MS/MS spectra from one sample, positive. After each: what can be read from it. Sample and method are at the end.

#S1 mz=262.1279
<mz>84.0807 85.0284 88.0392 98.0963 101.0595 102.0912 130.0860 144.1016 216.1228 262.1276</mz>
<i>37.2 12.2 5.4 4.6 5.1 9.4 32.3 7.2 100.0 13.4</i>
<ion>"C5H10N+ loss of C6H10O6" "C4H5O2+ loss of C7H15NO4" "C3H6NO2+ loss of C8H14O4" "C6H12N+ loss of C5H8O6" "C5H9O2+ loss of C6H11NO4" "C5H12NO+ loss of C6H8O5" "C6H12NO2+ loss of C5H8O4" "C7H14NO2+ loss of C4H6O4" "C10H18NO4+ loss of CH2O2" "C11H20NO6+ (precursor)"</ion>
Ion C11H20NO6+, likely [M+H]+ of C11H19NO6; structure open. Class: Carboxylic acids and derivatives. Retention 36 s.

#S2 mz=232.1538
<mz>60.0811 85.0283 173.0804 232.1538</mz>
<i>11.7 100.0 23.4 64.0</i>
<ion>"C3H10N+ loss of C8H12O4" "C4H5O2+ loss of C7H17NO2" "C8H13O4+ loss of C3H9N" "C11H22NO4+ (precursor)"</ion>
[M]+ of CAR 4:0, C11H22NO4; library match, given at the level the spectrum supports. Belongs to acylcarnitine. Retention 41 s.

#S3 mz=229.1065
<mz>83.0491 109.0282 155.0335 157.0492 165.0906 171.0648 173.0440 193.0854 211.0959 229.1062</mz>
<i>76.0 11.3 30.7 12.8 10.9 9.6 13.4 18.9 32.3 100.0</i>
<ion>"C5H7O+ loss of C6H10O4" "C6H5O2+ loss of C5H12O3" "C7H7O4+ loss of C4H10O" "C7H9O4+ loss of C4H8O" "C10H13O2+ loss of CH2O2 + H2O" "C8H11O4+ loss of C3H6O" "C7H9O5+ loss of C4H8" "C11H13O3+ loss of 2 H2O" "C11H15O4+ loss of H2O" "C11H17O5+ (precursor)"</ion>
Ion C11H17O5+, likely [M+H]+ of C11H16O5; structure open. Retention 42 s.
Candidates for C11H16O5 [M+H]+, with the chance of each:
  CC1(C)CC(=O)C2=C(CC(O)C(O)C2O)O1 (in silico) (9%)
  CC1(C)CC(=O)C2=C(O1)C(O)C(O)C(O)C2 (in silico) (3%)
  other (88%)

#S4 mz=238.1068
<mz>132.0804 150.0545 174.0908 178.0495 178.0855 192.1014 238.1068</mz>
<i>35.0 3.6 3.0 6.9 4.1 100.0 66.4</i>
<ion>"C9H10N+ loss of C3H6O4" "" "" "C9H8NO3+ loss of C3H8O" "C10H12NO2+ loss of C2H4O2" "C11H14NO2+ loss of CH2O2" "C12H16NO4+ (precursor)"</ion>
Ion C12H16NO4+, likely [M+H]+ of C12H15NO4; structure open. Class: Carboxylic acids and derivatives. Retention 51 s.
Candidates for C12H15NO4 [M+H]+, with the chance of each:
  2-(2-carboxyethylamino)-3-phenylpropanoic acid, O=C(O)CCNC(Cc1ccccc1)C(=O)O (in silico) (22%)
  other (78%)

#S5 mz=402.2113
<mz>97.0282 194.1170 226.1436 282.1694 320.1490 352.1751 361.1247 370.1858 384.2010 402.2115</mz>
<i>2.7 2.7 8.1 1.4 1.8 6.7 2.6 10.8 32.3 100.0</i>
<ion>"C5H5O2+" "C11H16NO2+" "C12H20NO3+ loss of C7H12O5" "C15H24NO4+ loss of C4H8O4" "C17H22NO5+ loss of C2H10O3" "C18H26NO6+ loss of CH6O2" "" "C18H28NO7+ loss of CH4O" "C19H30NO7+ loss of H2O" "C19H32NO8+ (precursor)"</ion>
Ion C19H32NO8+, likely [M+H]+ of C19H31NO8; structure open. Retention 86 s.

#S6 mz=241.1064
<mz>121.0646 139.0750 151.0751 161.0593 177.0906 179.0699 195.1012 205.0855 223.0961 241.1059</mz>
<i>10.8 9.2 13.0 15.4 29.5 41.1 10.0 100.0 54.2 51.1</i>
<ion>"C8H9O+ loss of C4H8O4" "C8H11O2+ loss of C4H6O3" "C9H11O2+ loss of C3H6O3" "C10H9O2+ loss of C2H8O3" "C11H13O2+ loss of CH2O2 + H2O" "C10H11O3+ loss of C2H6O2" "C11H15O3+ loss of CH2O2" "C12H13O3+ loss of 2 H2O" "C12H15O4+ loss of H2O" "C12H17O5+ (precursor)"</ion>
Ion C12H17O5+, likely [M+H]+ of C12H16O5; structure open. Retention 92 s.

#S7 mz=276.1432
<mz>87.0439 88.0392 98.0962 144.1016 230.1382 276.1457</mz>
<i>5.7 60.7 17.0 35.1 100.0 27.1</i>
<ion>"C4H7O2+ loss of C8H15NO4" "C3H6NO2+ loss of C9H16O4" "C6H12N+ loss of C6H10O6" "C7H14NO2+ loss of C5H8O4" "C11H20NO4+ loss of CH2O2" "C12H22NO6+ (precursor)"</ion>
Ion C12H22NO6+, likely [M+H]+ of C12H21NO6; structure open. Class: Carboxylic acids and derivatives. Retention 98 s.

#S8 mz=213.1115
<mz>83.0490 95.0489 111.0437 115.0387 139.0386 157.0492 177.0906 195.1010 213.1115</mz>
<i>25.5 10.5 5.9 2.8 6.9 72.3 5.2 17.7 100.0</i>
<ion>"C5H7O+ loss of C6H10O3" "C6H7O+ loss of C5H10O3" "C6H7O2+ loss of C5H10O2" "" "C7H7O3+ loss of C4H10O" "C7H9O4+ loss of C4H8" "C11H13O2+ loss of 2 H2O" "C11H15O3+ loss of H2O" "C11H17O4+ (precursor)"</ion>
Ion C11H17O4+, likely [M+H]+ of C11H16O4; structure open. Retention 101 s.
Candidates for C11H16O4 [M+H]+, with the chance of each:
  CC1(C)CC(=O)C2=C(CC(O)C(O)C2)O1 (in silico) (12%)
  CC(C)=CC(=O)C1CC(O)C2OC2C1O (10%)
  other (78%)

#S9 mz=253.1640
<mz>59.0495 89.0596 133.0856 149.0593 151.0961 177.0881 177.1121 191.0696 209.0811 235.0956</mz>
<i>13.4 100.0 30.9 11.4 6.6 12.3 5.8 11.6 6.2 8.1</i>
<ion>"C3H7O+ loss of C8H18O5" "C4H9O2+ loss of C7H16O4" "" "" "C6H15O4+ loss of C5H10O2" "" "" "" "" ""</ion>
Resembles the [M+H]+ spectrum of Tetraethyleneglycol monobutyl ether (CCCCOCCOCCOCCOCCO, m/z 251.1853); the precursor differs by +O -CH2. Ion C11H25O6+, neutral C11H24O6. The scaffold is a hypothesis. Retention 104 s.

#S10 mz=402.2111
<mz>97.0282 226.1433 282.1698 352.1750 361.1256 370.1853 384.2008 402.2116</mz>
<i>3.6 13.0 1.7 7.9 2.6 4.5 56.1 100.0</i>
<ion>"C5H5O2+" "C12H20NO3+ loss of C7H12O5" "" "C18H26NO6+ loss of CH6O2" "" "C18H28NO7+ loss of CH4O" "C19H30NO7+ loss of H2O" "C19H32NO8+ (precursor)"</ion>
Ion C19H32NO8+, likely [M+H]+ of C19H31NO8; structure open. Retention 108 s.

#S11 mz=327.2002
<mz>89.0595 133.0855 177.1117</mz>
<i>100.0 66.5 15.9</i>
<ion>"C4H9O2+" "" ""</ion>
The ion is C14H31O8+. Class: Organooxygen compounds. Retention 126 s.

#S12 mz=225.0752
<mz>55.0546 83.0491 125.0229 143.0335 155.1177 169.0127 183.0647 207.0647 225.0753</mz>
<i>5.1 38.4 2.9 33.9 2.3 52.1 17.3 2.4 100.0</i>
<ion>"C4H7+ loss of C7H6O5" "C5H7O+ loss of C6H6O4" "C6H5O3+ loss of C5H8O2" "C6H7O4+ loss of C5H6O" "" "C7H5O5+ loss of C4H8" "C9H11O4+ loss of C2H2O" "C11H11O4+ loss of H2O" "C11H13O5+ (precursor)"</ion>
Ion C11H13O5+, likely [M+H]+ of C11H12O5; structure open. Retention 126 s.

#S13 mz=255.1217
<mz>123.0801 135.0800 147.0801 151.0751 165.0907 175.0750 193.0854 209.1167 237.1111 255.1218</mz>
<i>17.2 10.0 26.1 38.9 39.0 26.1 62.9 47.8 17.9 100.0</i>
<ion>"C8H11O+ loss of C5H8O4" "C9H11O+ loss of C4H8O4" "C10H11O+ loss of C3H8O4" "C9H11O2+ loss of C4H8O3" "C10H13O2+ loss of C3H6O3" "C11H11O2+ loss of C2H8O3" "C11H13O3+ loss of C2H6O2" "C12H17O3+ loss of CH2O2" "C13H17O4+ loss of H2O" "C13H19O5+ (precursor)"</ion>
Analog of 7,8-dihydroxy-3,5,7-trimethyl-8,8a-dihydro-1H-isochromen-6(7H)-one (CC1=CC2=C(C)C(=O)C(C)(O)C(O)C2CO1); mass difference +30.0106, +CH2O. Formula C13H18O5, [M+H]+. Treat the relationship as a lead only. Retention 129 s.

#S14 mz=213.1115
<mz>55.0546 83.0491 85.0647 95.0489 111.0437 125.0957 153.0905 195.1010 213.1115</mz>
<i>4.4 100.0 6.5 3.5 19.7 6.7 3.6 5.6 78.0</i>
<ion>"C4H7+ loss of C7H10O4" "C5H7O+ loss of C6H10O3" "C5H9O+ loss of C6H8O3" "C6H7O+ loss of C5H10O3" "C6H7O2+ loss of C5H10O2" "" "C9H13O2+ loss of C2H4O2" "C11H15O3+ loss of H2O" "C11H17O4+ (precursor)"</ion>
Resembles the [M+H-H2O]+ spectrum of a known compound (CC(=O)CCCCC(=O)CCCCC(=O)O, m/z 211.1329); the precursor differs by +O -CH2. Ion formula C11H17O4+. Treat the relationship as a lead only. Retention 129 s.

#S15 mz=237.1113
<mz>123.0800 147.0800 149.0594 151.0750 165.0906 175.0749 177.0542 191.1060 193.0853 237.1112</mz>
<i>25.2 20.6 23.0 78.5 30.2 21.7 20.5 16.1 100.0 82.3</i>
<ion>"C8H11O+ loss of C5H6O3" "C10H11O+ loss of C3H6O3" "C9H9O2+ loss of C4H8O2" "C9H11O2+ loss of C4H6O2" "C10H13O2+ loss of C3H4O2" "C11H11O2+ loss of C2H6O2" "C10H9O3+ loss of C3H8O" "C12H15O2+ loss of CH2O2" "C11H13O3+ loss of C2H4O" "C13H17O4+ (precursor)"</ion>
The ion is C13H17O4+. Retention 133 s.

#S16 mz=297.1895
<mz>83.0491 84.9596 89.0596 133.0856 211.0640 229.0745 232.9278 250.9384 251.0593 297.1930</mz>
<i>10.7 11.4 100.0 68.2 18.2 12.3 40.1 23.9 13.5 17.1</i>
<ion>"C5H7O+" "" "C4H9O2+" "" "" "" "" "" "" "C13H29O7+ (precursor)"</ion>
Ion C13H29O7+, likely [M+H]+ of C13H28O7; structure open. Class: Organooxygen compounds. Retention 134 s.
Candidates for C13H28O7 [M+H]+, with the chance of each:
  OCCCOCCOCCOCCOCCOCCO (14%)
  hexaethylene glycol monomethyl ether, COCCOCCOCCOCCOCCOCCO (12%)
  CC(CO)OCCOCCOCCOCCOCCO (in silico) (8%)
  CC(O)COCCOCCOCCOCCOCCO (7%)
  other (59%)

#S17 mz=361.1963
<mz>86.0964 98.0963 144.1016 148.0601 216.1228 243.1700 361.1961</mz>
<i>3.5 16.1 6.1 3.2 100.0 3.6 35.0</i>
<ion>"" "C6H12N+" "C7H14NO2+" "" "C10H18NO4+ loss of C6H11NO3" "" "C16H29N2O7+ (precursor)"</ion>
Ion C16H29N2O7+, likely [M+H]+ of C16H28N2O7; structure open. Class: Carboxylic acids and derivatives. Retention 138 s.

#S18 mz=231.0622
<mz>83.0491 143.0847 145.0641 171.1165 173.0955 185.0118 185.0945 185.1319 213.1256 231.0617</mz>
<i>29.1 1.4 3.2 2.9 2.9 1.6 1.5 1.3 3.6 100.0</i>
<ion>"C5H7O+ loss of C6H5NaO3" "" "C10H9O+ loss of CH3NaO3" "" "" "" "" "" "" "C11H12NaO4+ (precursor)"</ion>
Ion C11H12NaO4+, likely [M+Na]+ of C11H12O4; structure open. Class: Benzopyrans. This ion alone may not settle the call. Retention 138 s.

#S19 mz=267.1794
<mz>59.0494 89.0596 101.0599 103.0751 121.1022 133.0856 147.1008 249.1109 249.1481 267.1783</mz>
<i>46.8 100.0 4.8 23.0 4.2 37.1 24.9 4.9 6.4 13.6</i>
<ion>"C3H7O+" "C4H9O2+ loss of C8H18O4" "C5H9O2+ loss of C7H18O4" "C5H11O2+ loss of C7H16O4" "" "" "C7H15O3+ loss of C5H12O3" "" "" "C12H27O6+ (precursor)"</ion>
Ion C12H27O6+, likely [M+H]+ of C12H26O6; structure open. Class: Organooxygen compounds. Retention 143 s.
Candidates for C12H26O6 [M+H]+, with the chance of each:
  CC(O)COCCOCCOCCOCC(C)O (8%)
  CC(CO)OCCOCCOCCOC(C)CO (5%)
  OCCCOCCOCCOCCOCCCO (5%)
  CC(CO)OCC(C)OCCOCCOCCO (in silico) (4%)
  CC(O)COC(C)COCCOCCOCCO (in silico) (3%)
  other (75%)

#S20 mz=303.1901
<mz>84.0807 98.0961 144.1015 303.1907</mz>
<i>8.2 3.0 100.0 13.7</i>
<ion>"C5H10N+" "" "C7H14NO2+ loss of C7H13NO3" "C14H27N2O5+ (precursor)"</ion>
Ion C14H27N2O5+, likely [M+H]+ of C14H26N2O5; structure open. Class: Carboxylic acids and derivatives. Retention 144 s.

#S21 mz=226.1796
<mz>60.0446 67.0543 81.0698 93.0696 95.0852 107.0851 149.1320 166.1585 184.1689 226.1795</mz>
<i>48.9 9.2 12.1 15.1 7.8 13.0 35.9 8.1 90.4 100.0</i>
<ion>"C2H6NO+ loss of C11H18O" "C5H7+ loss of C8H17NO2" "C6H9+ loss of C7H15NO2" "C7H9+ loss of C6H15NO2" "C7H11+ loss of C6H13NO2" "C8H11+ loss of C5H13NO2" "C11H17+ loss of C2H7NO2" "C11H20N+ loss of C2H4O2" "C11H22NO+ loss of C2H2O" "C13H24NO2+ (precursor)"</ion>
The ion is C13H24NO2+. Retention 146 s.

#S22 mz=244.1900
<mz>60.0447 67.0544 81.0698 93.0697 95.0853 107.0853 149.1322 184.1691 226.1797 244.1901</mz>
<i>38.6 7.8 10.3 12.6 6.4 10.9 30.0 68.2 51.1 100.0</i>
<ion>"C2H6NO+ loss of C11H20O2" "C5H7+ loss of C8H19NO3" "C6H9+ loss of C7H17NO3" "C7H9+ loss of C6H17NO3" "C7H11+ loss of C6H15NO3" "C8H11+ loss of C5H15NO3" "C11H17+ loss of C2H9NO3" "C11H22NO+ loss of C2H4O2" "C13H24NO2+ loss of H2O" "C13H26NO3+ (precursor)"</ion>
The ion is C13H26NO3+. Retention 146 s.

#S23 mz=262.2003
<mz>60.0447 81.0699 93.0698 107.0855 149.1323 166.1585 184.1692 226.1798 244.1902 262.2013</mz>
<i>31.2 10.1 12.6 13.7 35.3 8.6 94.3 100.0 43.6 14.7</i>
<ion>"C2H6NO+" "C6H9+ loss of C7H19NO4" "C7H9+ loss of C6H19NO4" "C8H11+ loss of C5H17NO4" "C11H17+ loss of C2H11NO4" "C11H20N+ loss of C2H8O4" "C11H22NO+ loss of C2H6O3" "C13H24NO2+ loss of 2 H2O" "C13H26NO3+ loss of H2O" "C13H28NO4+ (precursor)"</ion>
The ion is C13H28NO4+. Retention 146 s.

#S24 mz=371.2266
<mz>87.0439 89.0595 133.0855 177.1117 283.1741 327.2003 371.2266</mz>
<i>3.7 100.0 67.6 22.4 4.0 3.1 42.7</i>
<ion>"" "C4H9O2+" "" "" "" "" "C16H35O9+ (precursor)"</ion>
The ion is C16H35O9+. Class: Organooxygen compounds. Retention 147 s.

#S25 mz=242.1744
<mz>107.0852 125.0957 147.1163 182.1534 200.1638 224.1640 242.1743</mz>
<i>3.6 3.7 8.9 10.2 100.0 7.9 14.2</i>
<ion>"" "" "C11H15+ loss of C2H9NO3" "C11H20NO+ loss of C2H4O2" "C11H22NO2+ loss of C2H2O" "C13H22NO2+ loss of H2O" "C13H24NO3+ (precursor)"</ion>
Ion C13H24NO3+, likely [M+H]+ of C13H23NO3; structure open. Retention 151 s.

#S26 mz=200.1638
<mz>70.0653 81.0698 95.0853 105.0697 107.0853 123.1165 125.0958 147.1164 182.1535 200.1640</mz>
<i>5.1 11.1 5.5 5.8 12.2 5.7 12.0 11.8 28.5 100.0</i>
<ion>"" "C6H9+ loss of C5H13NO2" "C7H11+ loss of C4H11NO2" "C8H9+ loss of C3H13NO2" "C8H11+ loss of C3H11NO2" "C9H15+ loss of C2H7NO2" "" "C11H15+ loss of 2 H2O + NH3" "C11H20NO+ loss of H2O" "C11H22NO2+ (precursor)"</ion>
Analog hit: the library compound | CCCC(C)CC(CN)CC(=O)O | [M+H]+ | delta +12.0000 | +C. So [M+H]+ of C11H21NO2. The formula is firmer than the structure. Possibly an in-source product of S25. Retention 154 s.

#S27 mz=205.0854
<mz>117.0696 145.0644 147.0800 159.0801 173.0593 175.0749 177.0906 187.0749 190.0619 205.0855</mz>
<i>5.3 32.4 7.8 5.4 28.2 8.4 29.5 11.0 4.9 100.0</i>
<ion>"C9H9+ loss of C3H4O3" "C10H9O+ loss of C2H4O2" "C10H11O+ loss of C2H2O2" "C11H11O+ loss of CH2O2" "C11H9O2+ loss of CH4O" "C11H11O2+ loss of CH2O" "C11H13O2+ loss of CO" "C12H11O2+ loss of H2O" "C11H10O3+•" "C12H13O3+ (precursor)"</ion>
Level 3: related to the [M+H-H2O]+ ion of 1-acetyl-2,4-dimethoxybenzene, COc1ccc(C(C)=O)c(OC)c1, with +C2H2O (+42.0106 Da). That gives C12H13O3+. Likely change: an acetyl group added. The link is tentative. Retention 156 s.

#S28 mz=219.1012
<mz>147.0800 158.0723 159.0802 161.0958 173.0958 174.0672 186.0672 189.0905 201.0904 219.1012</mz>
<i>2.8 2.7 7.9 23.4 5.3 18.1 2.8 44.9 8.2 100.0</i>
<ion>"C10H11O+ loss of C3H4O2" "" "C11H11O+ loss of C2H4O2" "C11H13O+ loss of C2H2O2" "C12H13O+ loss of CH2O2" "C11H10O2+•" "" "C12H13O2+ loss of CH2O" "C13H13O2+ loss of H2O" "C13H15O3+ (precursor)"</ion>
The ion is C13H15O3+. Retention 159 s.

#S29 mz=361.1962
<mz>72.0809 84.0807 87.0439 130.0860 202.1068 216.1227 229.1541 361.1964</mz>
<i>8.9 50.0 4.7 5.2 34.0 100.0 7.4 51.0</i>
<ion>"C4H10N+" "C5H10N+" "C4H7O2+" "C6H12NO2+" "C9H16NO4+ loss of C7H13NO3" "C10H18NO4+ loss of C6H11NO3" "C11H21N2O3+ loss of C5H8O4" "C16H29N2O7+ (precursor)"</ion>
Ion C16H29N2O7+, likely [M+H]+ of C16H28N2O7; structure open. Class: Carboxylic acids and derivatives. Retention 161 s.

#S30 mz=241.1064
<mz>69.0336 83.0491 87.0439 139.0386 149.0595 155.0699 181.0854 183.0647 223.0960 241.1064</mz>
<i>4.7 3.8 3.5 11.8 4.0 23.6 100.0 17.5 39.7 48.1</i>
<ion>"C4H5O+ loss of C8H12O4" "" "" "C7H7O3+ loss of C5H10O2" "" "C8H11O3+ loss of C4H6O2" "C10H13O3+ loss of C2H4O2" "C9H11O4+ loss of C3H6O" "C12H15O4+ loss of H2O" "C12H17O5+ (precursor)"</ion>
Ion C12H17O5+, likely [M+H]+ of C12H16O5; structure open. Class: Pyrans. Retention 162 s.

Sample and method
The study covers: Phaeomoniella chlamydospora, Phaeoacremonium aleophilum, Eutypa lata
MS platform: Q Exactive
Sample metadata: material: fungal culture extract
Dataset: Fungal Siderophores
